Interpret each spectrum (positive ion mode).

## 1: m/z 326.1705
Dominant (> 50 %) | 326.1702 [C15H24N3O5+ (precursor)],280.1653 [C14H22N3O3+ (loss of CH2O2)]
Minor (5–20 %) | 281.1696,265.1544 [C14H21N2O3+ (loss of CH3NO2)],262.1547 [C14H20N3O2+ (loss of CH2O2 + H2O)],133.0859 [C6H13O3+],110.0715 [C5H8N3+],89.0602 [C4H9O2+]
Trace (≤ 5 %) | 253.1544,95.0608
Result: Ion C15H24N3O5+, likely [M+H]+ of C15H23N3O5; structure open. Likely class: Carboxylic acids and derivatives. (p = 0.82). It comes off at 1.8 min.
Candidates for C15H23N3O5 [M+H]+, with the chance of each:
  O=C(O)CCCCCCCC(=O)NC(Cc1cnc[nH]1)C(=O)O (in silico) 0.20
  not listed 0.80

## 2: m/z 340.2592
Dominant (> 50 %) | 340.2591 [C18H34N3O3+ (precursor)],322.2485 [C18H32N3O2+ (loss of H2O)]
Major (20–50 %) | 213.1959 [C12H25N2O+],100.1124 [C6H14N+]
Minor (5–20 %) | 323.2518,226.1912 [C12H24N3O+],209.1648 [C12H21N2O+],196.1695 [C12H22NO+],114.0916 [C6H12NO+]
Trace (≤ 5 %) | 214.1995
Result: Composition C18H34N3O3+; not identified further. (p = 0.97). It comes off at 2.1 min.

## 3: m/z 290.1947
Dominant (> 50 %) | 244.1904 [C13H26NO3+ (loss of CH2O2)],209.1533 [C13H21O2+ (loss of CH7NO3)],139.0388 [C7H7O3+],118.0864 [C5H12NO2+],114.0916 [C6H12NO+]
Major (20–50 %) | 202.1072 [C9H16NO4+ (loss of C5H12O)],160.0966 [C7H14NO3+],123.0442 [C7H7O2+],102.0917 [C5H12NO+],95.0859 [C7H11+]
Result: Ion C14H28NO5+, likely [M+H]+ of C14H27NO5; structure open. (p = 0.91). It comes off at 2.4 min.

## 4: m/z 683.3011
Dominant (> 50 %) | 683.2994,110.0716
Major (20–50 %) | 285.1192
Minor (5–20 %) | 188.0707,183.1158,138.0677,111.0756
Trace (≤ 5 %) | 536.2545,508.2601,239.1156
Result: No annotation. It comes off at 0.9 min.

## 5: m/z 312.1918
Dominant (> 50 %) | 312.1913 [C15H26N3O4+ (precursor)]
Major (20–50 %) | 266.1860 [C14H24N3O2+ (loss of CH2O2)],110.0715 [C5H8N3+]
Minor (5–20 %) | 267.1909,156.0767 [C6H10N3O2+],151.0390 [C8H7O3+],112.0884
Trace (≤ 5 %) | 114.0916 [C6H12NO+],111.0445 [C6H7O2+],95.0618
Result: Ion C15H26N3O4+, likely [M+H]+ of C15H25N3O4; structure open. Likely class: Carboxylic acids and derivatives. (p = 0.92). It comes off at 1.1 min.
Candidates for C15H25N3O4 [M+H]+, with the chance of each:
  O=C(CCCCCCCCO)NC(Cc1cnc[nH]1)C(=O)O (in silico) 0.09
  CCCCCC1OC(O)CC1n1cnc(CC(N)C(=O)O)c1 0.09
  CC(O)CCCCCCC(=O)NC(Cc1cnc[nH]1)C(=O)O (in silico) 0.03
  not listed 0.79

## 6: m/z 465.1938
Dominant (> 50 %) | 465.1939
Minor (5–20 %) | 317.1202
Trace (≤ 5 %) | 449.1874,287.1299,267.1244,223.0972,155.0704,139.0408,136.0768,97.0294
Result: Unknown. It comes off at 1.5 min.

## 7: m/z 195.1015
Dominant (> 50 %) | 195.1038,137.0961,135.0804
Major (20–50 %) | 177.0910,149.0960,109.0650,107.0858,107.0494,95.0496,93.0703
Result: No confident match or formula. It comes off at 2.1 min.

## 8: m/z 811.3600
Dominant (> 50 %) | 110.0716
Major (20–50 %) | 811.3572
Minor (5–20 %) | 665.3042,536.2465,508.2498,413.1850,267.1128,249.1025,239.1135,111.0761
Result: Unassigned. It comes off at 0.8 min.

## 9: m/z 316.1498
Dominant (> 50 %) | 183.1129 [C9H15N2O2+],106.0502 [C3H8NO3+]
Major (20–50 %) | 201.1231 [C9H17N2O3+],116.0708 [C5H10NO2+],86.0969 [C5H12N+],84.0450 [C4H6NO+]
Minor (5–20 %) | 211.1111,203.1030 [C8H15N2O4+],200.1031 [C8H14N3O3+],149.0597 [C9H9O2+]
Result: Composition C13H22N3O6+; not identified further. (p = 0.93). It comes off at 0.7 min.

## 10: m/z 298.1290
Dominant (> 50 %) | 280.1178 [C14H18NO5+ (loss of H2O)],234.1124 [C13H16NO3+ (loss of CH2O2 + H2O)]
Major (20–50 %) | 262.1075 [C14H16NO4+ (loss of 2 H2O)],120.0809 [C8H10N+],110.0717
Minor (5–20 %) | 252.1704,235.1166,166.0886,132.0826,131.0596
Result: Ion C14H20NO6+, likely [M+H]+ of C14H19NO6; structure open. Likely class: Carboxylic acids and derivatives. (p = 0.93). It comes off at 0.6 min.
Candidates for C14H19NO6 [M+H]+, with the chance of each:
  O=C(O)C(Cc1ccccc1)NCC1(O)OCC(O)C1O 0.24
  O=C(O)C(Cc1ccccc1)NCC(=O)C(O)C(O)CO 0.19
  not listed 0.57

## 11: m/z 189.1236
Dominant (> 50 %) | 143.1178 [C7H15N2O+ (loss of CH2O2)],132.1020 [C6H14NO2+ (loss of C2H3NO)],86.0970 [C5H12N+]
Minor (5–20 %) | 167.9769,144.1216,142.1227,95.0608,87.1002,87.0446 [C4H7O2+],75.0559 [C2H7N2O+]
Result: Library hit: Gly-Leu; C8H16N2O3; [M+H]+; CC(C)CC(NC(=O)CN)C(=O)O. Isomers are not excluded. It comes off at 0.6 min.

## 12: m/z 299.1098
Dominant (> 50 %) | 299.1096 [C12H20NaO7+ (precursor)],283.1748,133.0859 [C6H13O3+],89.0602 [C4H9O2+]
Minor (5–20 %) | 281.1351,177.1120 [C8H17O4+],116.0708
Trace (≤ 5 %) | 251.1252,239.1486,195.1226 [C8H19O5+]
Result: Composition C12H20NaO7+; not identified further. This ion alone may not settle the call. (p = 0.96). It comes off at 1.6 min.

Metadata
Listed for the study as a whole: Homo sapiens, environmental samples
Mass spectrometer: Orbitrap (Q-Exactive)
Study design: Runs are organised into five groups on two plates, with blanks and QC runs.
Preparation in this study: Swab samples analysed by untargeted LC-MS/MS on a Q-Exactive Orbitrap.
Material: swab
